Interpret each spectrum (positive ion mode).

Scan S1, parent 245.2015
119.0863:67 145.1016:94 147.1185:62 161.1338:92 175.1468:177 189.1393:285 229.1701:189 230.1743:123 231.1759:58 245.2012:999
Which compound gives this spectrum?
Xylometazoline, Cc1cc(C(C)(C)C)cc(C)c1CC1=NCCN1; C16H24N2, [M+H]+. No standard was run. Likely class: Benzene and substituted derivatives. RT = 5.4 min.
Annotated peaks: 119.0863: C9H11+ (C7H14N2 lost) | 145.1016: C11H13+ (C5H12N2 lost) | 147.1185: C11H15+ (C5H10N2 lost) | 161.1338: C12H17+ from *c1c(C)cc(C(C)(C)C)cc1C | 175.1468: C13H19+ from *Cc1c(C)cc(C(C)(C)C)cc1C | 189.1393: C12H17N2+ from *c1cc(C)c(CC2=NCCN2)c(C)c1 | 229.1701: C15H21N2+ (CH4 lost) | 245.2012: C16H25N2+ (precursor)
Candidates for C16H24N2 [M+H]+, with the chance of each: Xylometazoline, Cc1cc(C(C)(C)C)cc(C)c1CC1=NCCN1, p=100% | other, p=0%

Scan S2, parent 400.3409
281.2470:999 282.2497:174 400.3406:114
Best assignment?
C23H46NO4+; most likely C23H46NO4 as [M]+. No structure assigned. RT = 7.8 min.
Annotated peaks: 281.2470: C18H33O2+ (C5H13NO2 lost) | 400.3406: C23H46NO4+ (precursor)
Candidates for C23H46NO4 [M]+, with the chance of each: CCCCCCC=CCCCCCCCC(=O)OCC[N+](C)(CCO)CCO, p=25% | 2-[(3S)-3-acetyloxyhexadecanoyl]oxyethyl-trimethylazanium, CCCCCCCCCCCCCC(CC(=O)OCC[N+](C)(C)C)OC(C)=O, p=9% | other, p=66%

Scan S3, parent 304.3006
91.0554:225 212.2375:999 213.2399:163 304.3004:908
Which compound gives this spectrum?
Benzododecinium, CCCCCCCCCCCC[N+](C)(C)Cc1ccccc1 or a close isomer (C21H38N, [M]+). RT = 7.8 min.
Annotated peaks: 91.0554: C7H7+ | 212.2375: C14H30N+ (C7H8 lost) | 304.3004: C21H38N+ (precursor)
Candidates for C21H38N [M]+, with the chance of each: Benzododecinium, CCCCCCCCCCCC[N+](C)(C)Cc1ccccc1, p=97% | other, p=3%

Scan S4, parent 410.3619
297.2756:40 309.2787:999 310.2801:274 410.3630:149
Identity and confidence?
Ion formula C25H48NO3+; adduct and structure open. Another ion of the same compound would help confirm this. RT = 8.8 min.
Annotated peaks: 297.2756: C19H37O2+ (C6H11NO lost) | 309.2787: C20H37O2+ (C5H11NO lost) | 410.3630: C25H48NO3+ (precursor)

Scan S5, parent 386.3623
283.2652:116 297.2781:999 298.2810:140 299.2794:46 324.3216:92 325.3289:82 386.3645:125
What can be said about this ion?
Ion formula C23H48NO3+; adduct and structure open. Likely class: Fatty Acyls. RT = 8.8 min.
Annotated peaks: 283.2652: C18H35O2+ (C5H13NO lost) | 297.2781: C19H37O2+ (C4H11NO lost) | 386.3645: C23H48NO3+ (precursor)

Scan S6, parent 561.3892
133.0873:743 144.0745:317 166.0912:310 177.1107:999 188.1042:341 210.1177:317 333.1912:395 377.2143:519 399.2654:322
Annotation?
Unknown. RT = 8.9 min

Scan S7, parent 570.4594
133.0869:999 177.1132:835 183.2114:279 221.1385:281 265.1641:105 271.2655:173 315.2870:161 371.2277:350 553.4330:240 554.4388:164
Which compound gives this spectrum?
C29H64NO9+; most likely C29H60O9 as [M+NH4]+. No structure assigned. Likely class: Organooxygen compounds. RT = 9.3 min.
Annotated peaks: 133.0869: C6H13O3+ | 177.1132: C8H17O4+ | 183.2114: C13H27+ | 221.1385: C10H21O5+ | 265.1641: C12H25O6+ | 271.2655: C17H35O2+ | 371.2277: C16H35O9+ (C13H29N lost) | 553.4330: C29H61O9+ (NH3 lost)
Candidates for C29H60O9 [M+NH4]+, with the chance of each: CCCCCCCCCCCCCOCCOCCOCCOCCOCCOCCOCCOCCO, p=28% | CC(C)CCCCCCCCCCOCCOCCOCCOCCOCCOCCOCCOCCO, p=10% | other, p=62%

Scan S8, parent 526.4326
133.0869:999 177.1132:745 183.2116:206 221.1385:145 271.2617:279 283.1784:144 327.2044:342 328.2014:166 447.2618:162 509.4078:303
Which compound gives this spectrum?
C27H60NO8+; most likely C27H56O8 as [M+NH4]+. No structure assigned. RT = 9.3 min.
Annotated peaks: 183.2116: C13H27+ | 271.2617: C17H35O2+ | 327.2044: C14H31O8+ (C13H29N lost) | 509.4078: C27H57O8+ (NH3 lost)
Candidates for C27H56O8 [M+NH4]+, with the chance of each: CCCCCCCCCCCCCOCCOCCOCCOCCOCCOCCOCCO, p=23% | CC(C)CCCCCCCCCCOCCOCCOCCOCCOCCOCCOCCO, p=15% | other, p=62%

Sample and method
Organism listed for the study: Homo sapiens
MS platform: maXis
Material: child mattress dust
Health: no asthma
Data set: Mattress Dust
MassIVE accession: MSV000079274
